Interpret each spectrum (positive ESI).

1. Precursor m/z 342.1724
(67.0544, 158) C5H7+,
(79.0541, 101) C6H7+,
(81.0697, 253) C6H9+,
(85.0282, 297) C4H5O2+,
(88.0392, 565) C3H6NO2+,
(93.0698, 126) C7H9+,
(95.0854, 117) C7H11+,
(105.0698, 187) C8H9+,
(107.0854, 143) C8H11+,
(119.0854, 189) C9H11+,
(121.1009, 463) C9H13+,
(123.1166, 522) C9H15+,
(133.1010, 149) C10H13+,
(135.1167, 114) C10H15+,
(145.1009, 90) C11H13+,
(147.0803, 211) C10H11O+,
(147.1169, 115) C11H15+,
(159.1165, 164) C12H15+,
(161.0962, 108) C11H13O+,
(161.1322, 802) C12H17+,
(163.1114, 156) C11H15O+,
(175.1477, 152) C13H19+,
(181.1222, 102) C11H17O2+,
(185.1321, 210) C14H17+,
(203.1427, 1000) C14H19O+,
(221.1533, 930) C14H21O2+,
(255.1403, 94) C14H23O2S+ (C3H5NO2 lost),
(342.1728, 308) precursor
Call: C17H28NO4S+; most likely C17H27NO4S as [M+H]+. No structure assigned. Retention time: 647 s.

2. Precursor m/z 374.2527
(60.0810, 54) C3H10N+,
(69.0698, 13) C5H9+,
(71.0491, 18) C4H7O+,
(81.0700, 17) C6H9+,
(85.0283, 53) C4H5O2+,
(85.0647, 28) C5H9O+,
(93.0698, 18) C7H9+,
(95.0854, 12) C7H11+,
(97.0647, 11) C6H9O+,
(99.0804, 22) C6H11O+,
(107.0853, 16) C8H11+,
(130.0500, 14) C5H8NO3+,
(135.1166, 53) C10H15+,
(144.1020, 17) C7H14NO2+,
(145.0493, 11) C6H9O4+,
(149.1324, 35) C11H17+,
(153.1273, 56) C10H17O+,
(167.1430, 19) C11H19O+,
(171.1377, 106) C10H19O2+,
(177.1270, 13) C12H17O+,
(195.1378, 29) C12H19O2+,
(198.0841, 10),
(213.1474, 19) C12H21O3+,
(278.0399, 17),
(297.1691, 136) C16H25O5+ (C3H11NO lost),
(356.1937, 14),
(356.2652, 27),
(374.2526, 1000) precursor
Call: C19H36NO6+; most likely C19H35NO6 as [M+H]+. No structure assigned. Retention time: 652 s.

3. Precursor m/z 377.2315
(81.0697, 641) C6H9+,
(85.0284, 357) C4H5O2+,
(93.0699, 442) C7H9+,
(95.0854, 727) C7H11+,
(99.0804, 373) C6H11O+,
(105.0698, 371) C8H9+,
(107.0854, 418) C8H11+,
(109.0647, 349) C7H9O+,
(109.1010, 382) C8H13+,
(119.0855, 345) C9H11+,
(121.1010, 353) C9H13+,
(125.0958, 340) C8H13O+,
(131.0854, 457) C10H11+,
(133.1012, 347) C10H13+,
(135.1165, 334) C10H15+,
(137.0961, 390) C9H13O+,
(145.1006, 439) C11H13+,
(147.0801, 352) C10H11O+,
(147.1163, 391) C11H15+,
(149.0957, 361) C10H13O+,
(157.1014, 457) C12H13+,
(167.0700, 353) C9H11O3+,
(251.1797, 477) C19H23+,
(279.2103, 837) C21H27+ (CH6O5 lost),
(323.1997, 417) C22H27O2+ (3 H2O lost),
(341.2105, 603) C22H29O3+ (2 H2O lost),
(359.2217, 1000) C22H31O4+ (H2O lost),
(377.2354, 577) precursor
Call: The ion is C22H33O5+. Retention time: 652 s.

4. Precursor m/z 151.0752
(55.0544, 8) C4H7+ (C5H4O2 lost),
(67.0543, 40) C5H7+ (C4H4O2 lost),
(69.0335, 10) C4H5O+ (C5H6O lost),
(79.0540, 9) C6H7+ (C3H4O2 lost),
(81.0698, 20) C6H9+ (C3H2O2 lost),
(83.0491, 6) C5H7O+ (C4H4O lost),
(91.0540, 7),
(93.0696, 17) C7H9+ (C2H2O2 lost),
(95.0490, 9) C6H7O+ (C3H4O lost),
(95.0854, 107) C7H11+ (C2O2 lost),
(105.0697, 33) C8H9+ (CH2O2 lost),
(107.0489, 6) C7H7O+ (C2H4O lost),
(107.0855, 8) C8H11+ (CO2 lost),
(108.0568, 9),
(109.0645, 12) C7H9O+ (C2H2O lost),
(109.1012, 11),
(123.0802, 210) C8H11O+ (CO lost),
(123.1165, 6),
(133.1010, 8),
(151.0751, 1000) precursor
Call: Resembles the [M+H]+ spectrum of 4-Methylcatechol (Cc1ccc(O)c(O)c1, m/z 125.0597); the precursor differs by +C2H2. Likely C9H10O2, observed as [M+H]+. Reads as C2H2 more (two carbons and a double bond). Treat the relationship as a lead only. Retention time: 653 s.

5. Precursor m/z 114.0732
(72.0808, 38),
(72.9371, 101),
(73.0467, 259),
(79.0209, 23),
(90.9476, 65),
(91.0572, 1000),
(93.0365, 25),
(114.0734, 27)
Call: Unassigned. Retention time: 653 s.

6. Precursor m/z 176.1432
(81.0696, 108) C6H9+ (C6H9N lost),
(82.0650, 1000) C5H8N+ (C7H10 lost),
(84.0804, 118) C5H10N+ (C7H8 lost),
(120.0889, 99),
(148.1111, 88) C10H14N+ (C2H4 lost),
(158.1049, 147),
(165.8473, 80),
(168.1280, 165),
(176.1428, 385) precursor
Call: The ion is C12H18N+. Retention time: 653 s.

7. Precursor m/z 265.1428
(67.0543, 32),
(74.0599, 31),
(81.0699, 47) C6H9+,
(95.0854, 36),
(107.0855, 31),
(109.0648, 35),
(111.0805, 23),
(117.0695, 25),
(119.0855, 27),
(121.1012, 27),
(130.0497, 52),
(131.0854, 28),
(135.0804, 33),
(135.1172, 24),
(137.0965, 24),
(149.0956, 30),
(151.0752, 1000) C9H11O2+,
(152.0784, 35),
(157.1011, 28),
(205.1216, 34),
(219.1355, 41),
(221.1322, 32),
(223.1485, 23),
(229.1219, 60) C15H17O2+ (2 H2O lost),
(237.1633, 23),
(247.1064, 23),
(247.1300, 200),
(247.1687, 80)
Call: C15H21O4+; most likely C15H20O4 as [M+H]+. No structure assigned. Retention time: 654 s.
Candidates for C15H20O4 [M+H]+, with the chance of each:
Gamma-CEHC, Cc1c(O)cc2c(c1C)OC(C)(CCC(=O)O)CC2 (43%)
Cc1cc(O)c(C)c2c1OC(C)(CCC(=O)O)CC2 (13%)
Cc1c(O)cc2c(c1C)OC(C)(C(C)C(=O)O)CC2 (7%)
Cc1cc2c(c(C)c1O)CCC(C)(CCC(=O)O)O2 (4%)
something else (33%)

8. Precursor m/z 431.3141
(81.0698, 163) C6H9+,
(85.0646, 116) C5H9O+,
(93.0696, 117) C7H9+,
(95.0853, 194) C7H11+,
(101.0596, 165) C5H9O2+,
(105.0695, 123) C8H9+,
(107.0853, 171) C8H11+,
(109.1012, 133) C8H13+,
(119.0854, 101) C9H11+,
(121.1011, 127) C9H13+,
(129.0545, 196) C6H9O3+,
(131.0853, 141) C10H11+,
(133.1011, 116) C10H13+,
(135.1166, 153) C10H15+,
(145.1010, 171) C11H13+,
(147.1166, 109) C11H15+,
(157.1010, 116) C12H13+,
(159.1165, 188) C12H15+,
(161.1326, 101) C12H17+,
(163.1115, 127) C11H15O+,
(253.1944, 555) C19H25+,
(255.2099, 607) C19H27+,
(271.2050, 310) C19H27O+,
(285.2569, 239) C21H33+,
(377.2832, 109) C27H37O+ (3 H2O lost),
(395.2947, 1000) C27H39O2+ (2 H2O lost),
(413.3097, 404),
(431.3173, 503) precursor
Call: The ion is C27H43O4+. Retention time: 654 s.

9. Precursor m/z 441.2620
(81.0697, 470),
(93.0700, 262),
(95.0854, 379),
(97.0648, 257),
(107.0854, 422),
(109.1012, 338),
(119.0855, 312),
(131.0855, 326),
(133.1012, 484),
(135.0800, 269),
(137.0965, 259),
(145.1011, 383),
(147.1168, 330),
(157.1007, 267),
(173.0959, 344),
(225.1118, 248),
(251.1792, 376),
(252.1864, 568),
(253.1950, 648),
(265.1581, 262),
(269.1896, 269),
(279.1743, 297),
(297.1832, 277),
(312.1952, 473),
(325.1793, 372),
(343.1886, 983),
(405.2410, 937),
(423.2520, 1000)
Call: Unknown. Retention time: 657 s.

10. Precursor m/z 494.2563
(81.0699, 75) C6H9+,
(93.0696, 67) C7H9+,
(95.0854, 89) C7H11+,
(119.0854, 73) C9H11+,
(121.0646, 106) C8H9O+,
(121.1006, 68) C9H13+,
(122.0268, 76),
(126.0218, 1000) C2H8NO3S+,
(137.0594, 67) C8H9O2+,
(137.0959, 67),
(147.0801, 111) C10H11O+,
(173.0957, 136) C12H13O+,
(208.0636, 175) C7H14NO4S+,
(209.1322, 107) C16H17+,
(213.1274, 89) C15H17O+,
(227.1429, 108) C16H19O+,
(315.2103, 145),
(319.2271, 84),
(323.2354, 96) C23H31O+,
(333.2206, 592) C24H29O+,
(335.2375, 69),
(351.2310, 770) C24H31O2+,
(353.2477, 90),
(369.2417, 396) C24H33O3+,
(448.2510, 71),
(458.2371, 288),
(476.2473, 617) C26H38NO5S+ (H2O lost),
(494.2603, 745) precursor
Call: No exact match. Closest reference: taurohyocholic acid, CC(CCC(=O)NCCS(=O)(=O)O)C1CCC2C3C(O)C(O)C4CC(O)CCC4(C)C3CCC12C ([M+H-2H2O]+ 480.2778), shifted by +13.9793 (+O -H2). Ion formula C26H40NO6S+. The formula is firmer than the structure. Retention time: 657 s.

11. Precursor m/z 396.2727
(60.0810, 91) C3H10N+,
(69.0696, 48) C5H9+,
(70.0651, 84) C4H8N+,
(81.0699, 49) C6H9+,
(83.0490, 76) C5H7O+,
(85.0283, 177) C4H5O2+,
(93.0699, 33) C7H9+,
(95.0854, 91) C7H11+,
(107.0852, 48) C8H11+,
(109.1010, 58) C8H13+,
(123.0802, 39) C8H11O+,
(133.1012, 42) C10H13+,
(135.1169, 34) C10H15+,
(137.0958, 43) C9H13O+,
(175.1485, 38) C13H19+,
(189.1633, 32) C14H21+,
(217.1597, 38),
(232.1173, 84) C10H18NO5+,
(235.1691, 55) C15H23O2+,
(239.1275, 31) C13H19O4+,
(275.1284, 43),
(277.1431, 33),
(280.2128, 48),
(307.0991, 243),
(316.2352, 31),
(319.1908, 39) C19H27O4+ (C3H11NO lost),
(337.1999, 98) C19H29O5+ (C3H9N lost),
(396.2752, 1000) precursor
Call: Fragments are those of a acylcarnitine. Mass fits CAR 15:3;O, C22H37NO5, as [M+H]+. Only the carbons, unsaturation and extra oxygens of the chain are known. Retention time: 658 s.

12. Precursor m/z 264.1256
(55.0544, 68) C4H7+,
(58.9951, 32),
(83.0852, 27),
(86.9898, 93) C3H3OS+,
(95.0854, 41) C7H11+,
(97.1011, 314) C7H13+,
(105.0004, 418) C3H5O2S+,
(114.1276, 73) C7H16N+,
(115.1116, 132) C7H15O+,
(125.0959, 62) C8H13O+,
(151.0751, 39),
(172.1152, 134) C9H18NS+ (C2H4O4 lost),
(200.1098, 37),
(201.0940, 280) C10H17O2S+ (CH5NO2 lost),
(203.1385, 22),
(218.1206, 1000) C10H20NO2S+ (CH2O2 lost),
(219.1045, 118) C10H19O3S+ (CH3NO lost),
(220.1566, 43),
(243.1576, 23),
(246.1152, 399) C11H20NO3S+ (H2O lost),
(246.1558, 22),
(247.0994, 944) C11H19O4S+ (NH3 lost),
(247.1236, 22),
(264.1259, 317) precursor
Call: C11H22NO4S+; most likely C11H21NO4S as [M+H]+. No structure assigned. Retention time: 659 s.
Candidates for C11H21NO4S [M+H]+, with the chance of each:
CCCCCCC(SCC(N)C(=O)O)C(=O)O (in silico) (18%)
something else (82%)

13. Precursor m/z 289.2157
(81.0697, 100) C6H9+,
(95.0851, 108) C7H11+,
(105.0700, 67) C8H9+,
(119.0854, 54) C9H11+,
(121.1010, 68) C9H13+,
(131.0854, 73) C10H11+,
(133.1012, 84) C10H13+,
(135.1166, 68) C10H15+,
(145.1010, 119) C11H13+,
(147.0805, 50) C10H11O+,
(147.1164, 114) C11H15+,
(157.1009, 59) C12H13+,
(159.1166, 110) C12H15+,
(161.1324, 90) C12H17+,
(163.1115, 57) C11H15O+,
(169.1009, 47),
(171.1169, 52) C13H15+,
(175.0753, 48) C11H11O2+,
(183.1161, 63),
(185.1328, 66) C14H17+,
(199.1480, 48) C15H19+ (C4H10O2 lost),
(229.1583, 61) C16H21O+ (C3H8O lost),
(243.1744, 56) C17H23O+ (C2H6O lost),
(253.1942, 433) C19H25+ (2 H2O lost),
(271.1333, 67),
(271.1691, 165),
(271.2050, 637) C19H27O+ (H2O lost),
(289.2154, 1000) precursor
Call: The ion is C19H29O2+. Retention time: 659 s.

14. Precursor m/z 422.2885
(77.0055, 186),
(81.0698, 84) C6H9+,
(85.0647, 107) C5H9O+,
(88.0391, 106),
(92.0787, 103),
(93.0696, 95) C7H9+,
(94.0320, 533),
(95.0854, 88) C7H11+,
(100.0756, 92),
(107.0855, 83) C8H11+,
(109.1010, 127) C8H13+,
(121.1010, 85) C9H13+,
(122.0270, 120),
(126.0217, 150),
(130.0497, 201),
(137.0961, 93) C9H13O+,
(145.1009, 115) C11H13+,
(147.1166, 111) C11H15+,
(315.2105, 195),
(323.2361, 112) C23H31O+ (CH9NO4 lost),
(333.2206, 742) C24H29O+ (H11NO4 lost),
(350.2494, 222),
(351.2311, 1000) C24H31O2+ (H9NO3 lost),
(368.2586, 648) C24H34NO2+ (3 H2O lost),
(369.2425, 391) C24H33O3+ (2 H2O + NH3 lost),
(386.2694, 662) C24H36NO3+ (2 H2O lost),
(387.2500, 98),
(404.2843, 292)
Call: The ion is C24H40NO5+. Likely class: Steroids and steroid derivatives. Retention time: 660 s.

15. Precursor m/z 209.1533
(71.0491, 202) C4H7O+,
(81.0700, 102) C6H9+,
(85.0647, 98) C5H9O+,
(93.0698, 121) C7H9+,
(95.0490, 99) C6H7O+,
(95.0854, 148) C7H11+,
(99.0441, 119) C5H7O2+,
(107.0854, 143) C8H11+,
(109.1011, 106) C8H13+,
(119.0852, 105) C9H11+ (C4H10O2 lost),
(121.1012, 224) C9H13+ (C4H8O2 lost),
(123.0803, 432) C8H11O+ (C5H10O lost),
(125.0596, 97) C7H9O2+ (C6H12 lost),
(125.0959, 118) C8H13O+ (C5H8O lost),
(131.0854, 96) C10H11+ (C3H10O2 lost),
(133.1010, 201) C10H13+ (C3H8O2 lost),
(137.0959, 95) C9H13O+ (C4H8O lost),
(145.1010, 174) C11H13+ (C2H8O2 lost),
(149.0963, 169) C10H13O+ (C3H8O lost),
(149.1323, 164) C11H17+ (C2H4O2 lost),
(151.1116, 453) C10H15O+ (C3H6O lost),
(163.1116, 261) C11H15O+ (C2H6O lost),
(173.1323, 201) C13H17+ (2 H2O lost),
(181.1001, 103),
(191.1064, 312),
(191.1427, 430) C13H19O+ (H2O lost),
(194.1081, 139),
(209.1533, 1000) precursor
Call: The ion is C13H21O2+. Retention time: 660 s.

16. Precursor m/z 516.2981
(81.0697, 127) C6H9+,
(93.0697, 136) C7H9+,
(95.0854, 118) C7H11+,
(105.0697, 108) C8H9+,
(107.0854, 140) C8H11+,
(119.0854, 131) C9H11+,
(121.1011, 114) C9H13+,
(122.0268, 307) C3H8NO2S+,
(126.0218, 353) C2H8NO3S+,
(131.0853, 130) C10H11+,
(133.1011, 129) C10H13+,
(145.1010, 117) C11H13+,
(147.0801, 98) C10H11O+,
(147.1167, 104) C11H15+,
(149.0961, 101) C10H13O+,
(159.1165, 133) C12H15+,
(208.0633, 101) C7H14NO4S+,
(209.1325, 106) C16H17+,
(227.1429, 119) C16H19O+,
(319.2414, 222) C24H31+,
(335.2364, 181) C24H31O+,
(337.2510, 646) C24H33O+,
(341.2101, 164),
(355.2602, 104),
(359.2213, 142),
(462.2676, 1000) C26H40NO4S+ (3 H2O lost),
(480.2425, 447),
(498.2487, 393)
Call: Taurocholic acid, CC(CCC(=O)NCCS(=O)(=O)O)C1CCC2C3C(O)CC4CC(O)CCC4(C)C3CC(O)C12C or a close isomer (C26H45NO7S, [M+H]+). Likely class: Steroids and steroid derivatives. Retention time: 661 s.
Candidates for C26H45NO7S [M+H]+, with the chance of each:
Taurocholic acid, CC(CCC(=O)NCCS(=O)(=O)O)C1CCC2C3C(O)CC4CC(O)CCC4(C)C3CC(O)C12C (46%)
CC(CCC(=O)NCCS(=O)(=O)O)C1CCC2C3(O)CCC4CC(O)CCC4(C)C3CC(O)C12C (14%)
taurohyocholic acid, CC(CCC(=O)NCCS(=O)(=O)O)C1CCC2C3C(O)C(O)C4CC(O)CCC4(C)C3CCC12C (10%)
something else (30%)

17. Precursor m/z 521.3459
(83.0489, 498) C5H7O+,
(95.0490, 548) C6H7O+,
(95.0853, 504) C7H11+,
(107.0853, 761) C8H11+,
(109.0646, 476) C7H9O+,
(109.1010, 714) C8H13+,
(119.0854, 587) C9H11+,
(121.1011, 880) C9H13+,
(123.0804, 745) C8H11O+,
(125.0959, 924) C8H13O+,
(127.1115, 874) C8H15O+,
(133.1010, 674) C10H13+,
(135.0802, 476) C9H11O+,
(135.1165, 524) C10H15+,
(137.0960, 886) C9H13O+,
(143.1064, 581) C8H15O2+,
(145.1012, 549) C11H13+,
(147.1166, 571) C11H15+,
(149.0957, 599) C10H13O+,
(151.1116, 477) C10H15O+,
(155.1063, 878) C9H15O2+,
(159.1167, 492) C12H15+,
(163.1114, 684) C11H15O+,
(179.1063, 583) C11H15O2+,
(181.1224, 482) C11H17O2+,
(467.3163, 965) C30H43O4+ (3 H2O lost),
(485.3244, 1000) C30H45O5+ (2 H2O lost),
(503.3334, 719)
Call: The ion is C30H49O7+. Likely class: Prenol lipids. Retention time: 661 s.

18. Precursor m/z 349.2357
(81.0698, 197) C6H9+,
(93.0698, 167) C7H9+,
(95.0855, 201) C7H11+,
(107.0855, 153) C8H11+,
(119.0856, 198) C9H11+,
(121.0649, 177) C8H9O+,
(121.1008, 179) C9H13+,
(131.0854, 165) C10H11+,
(133.1013, 206) C10H13+,
(135.0804, 305) C9H11O+,
(145.1008, 303) C11H13+,
(149.0961, 160) C10H13O+,
(157.1010, 236) C12H13+,
(171.1167, 169) C13H15+,
(209.1324, 159),
(223.1484, 190),
(251.1791, 1000) C19H23+ (C2H10O4 lost),
(255.1736, 152) C18H23O+ (C3H10O3 lost),
(269.1891, 310) C19H25O+ (C2H8O3 lost),
(271.2050, 210) C19H27O+ (C2H6O3 lost),
(277.1921, 184),
(285.1846, 190) C19H25O2+ (C2H8O2 lost),
(295.2051, 795) C21H27O+ (3 H2O lost),
(313.1800, 247),
(313.2157, 646) C21H29O2+ (2 H2O lost),
(331.1933, 251),
(331.2321, 609),
(349.2405, 263) precursor
Call: C21H33O4+; most likely C21H32O4 as [M+H]+. No structure assigned. Likely class: Steroids and steroid derivatives. Retention time: 661 s.
Candidates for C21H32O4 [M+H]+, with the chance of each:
20beta-dihydrocorticosterone, CC12CCC(=O)C=C1CCC1C2C(O)CC2(C)C(C(O)CO)CCC12 (30%)
CC12CCC3C(CCC4=CC(=O)CC(O)C43C)C1CCC2C(O)CO (5%)
something else (65%)

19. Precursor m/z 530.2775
(93.0695, 88) C7H9+,
(95.0855, 70) C7H11+,
(107.0854, 91) C8H11+,
(122.0267, 78) C3H8NO2S+,
(126.0219, 1000) C2H8NO3S+,
(130.0494, 83) C5H8NO3+,
(145.1012, 89) C11H13+,
(159.1160, 91) C12H15+,
(196.0267, 86) C5H10NO5S+,
(208.0639, 125) C7H14NO4S+,
(209.1331, 87) C16H17+,
(251.1786, 92) C19H23+,
(269.1896, 251) C19H25O+,
(271.2065, 72),
(305.2254, 104) C23H29+,
(309.2180, 77),
(315.2128, 85) C21H31S+,
(323.2358, 133) C23H31O+,
(333.2211, 522) C24H29O+,
(341.2477, 82) C23H33O2+,
(351.2310, 654) C24H31O2+,
(369.2417, 340) C24H33O3+,
(387.2515, 133) C24H35O4+,
(458.2363, 180) C26H36NO4S+ (H8O4 lost),
(476.2471, 583) C26H38NO5S+ (3 H2O lost),
(494.2574, 642) C26H40NO6S+ (2 H2O lost),
(512.2706, 476),
(530.2751, 181) precursor
Call: C26H44NO8S+; most likely C26H43NO8S as [M+H]+. No structure assigned. Likely class: Steroids and steroid derivatives. Retention time: 662 s.
Candidates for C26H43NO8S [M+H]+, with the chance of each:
CC(C=CC(=O)NCCS(=O)(=O)O)C1CCC2C3C(O)C(O)C4CC(O)CCC4(C)C3CC(O)C12C (27%)
CC(C=CC(=O)NCCS(=O)(=O)O)C1CCC2C3C(O)C(O)C4CC(O)C(O)CC4(C)C3CCC12C (in silico) (3%)
something else (70%)

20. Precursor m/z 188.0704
(91.0541, 21),
(117.0572, 66),
(132.0807, 349) C9H10N+ (C2O2 lost),
(160.0754, 718) C10H10NO+ (CO lost),
(188.0703, 1000) precursor
Call: The ion is C11H10NO2+. Retention time: 664 s.

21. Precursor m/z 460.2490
(81.0697, 38),
(95.0854, 42) C7H11+,
(121.1010, 57) C9H13+,
(126.0218, 255) C2H8NO3S+,
(145.1011, 34),
(157.1009, 103) C12H13+,
(159.1166, 63) C12H15+,
(171.1166, 30),
(183.1164, 39),
(185.1323, 40),
(197.1317, 40),
(199.1477, 79) C15H19+,
(208.0635, 96) C7H14NO4S+,
(209.1326, 57) C16H17+,
(211.1478, 64) C16H19+,
(223.1478, 37),
(225.1635, 67) C17H21+,
(227.1427, 127) C16H19O+,
(235.1478, 60) C18H19+,
(241.1580, 60) C17H21O+,
(253.1582, 124) C18H21O+,
(307.2406, 42) C23H31+,
(317.2257, 337) C24H29+,
(335.2361, 1000) C24H31O+,
(352.1561, 38),
(378.1728, 55) C20H28NO4S+ (C6H10 lost),
(442.2632, 34),
(460.2497, 799) precursor
Call: Tentative composition C26H38NO4S+. Possibly formed in the source. Retention time: 664 s.

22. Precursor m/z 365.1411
(81.0697, 51) C6H9+,
(93.0696, 24),
(95.0853, 29),
(97.0646, 46) C6H9O+,
(105.0697, 25),
(107.0855, 25),
(109.1010, 24),
(123.0800, 25),
(133.1010, 30),
(155.0853, 53) C12H11+,
(157.1009, 107) C12H13+,
(159.1166, 53) C12H15+,
(169.1011, 27),
(171.1165, 55) C13H15+,
(187.1113, 44) C13H15O+,
(201.1270, 49) C14H17O+,
(209.1321, 39),
(211.1112, 23),
(223.1479, 142) C17H19+,
(225.1272, 106) C16H17O+,
(239.1798, 37),
(249.1637, 99),
(267.1738, 1000) C19H23O+ (H2O4S lost),
(285.1842, 55) C19H25O2+ (SO3 lost),
(329.1739, 32),
(333.1076, 82),
(347.1842, 29),
(365.1415, 66) precursor
Call: Tentative composition C19H25O5S+. Retention time: 665 s.

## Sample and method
Source: Homo sapiens
Material: meconium
Method: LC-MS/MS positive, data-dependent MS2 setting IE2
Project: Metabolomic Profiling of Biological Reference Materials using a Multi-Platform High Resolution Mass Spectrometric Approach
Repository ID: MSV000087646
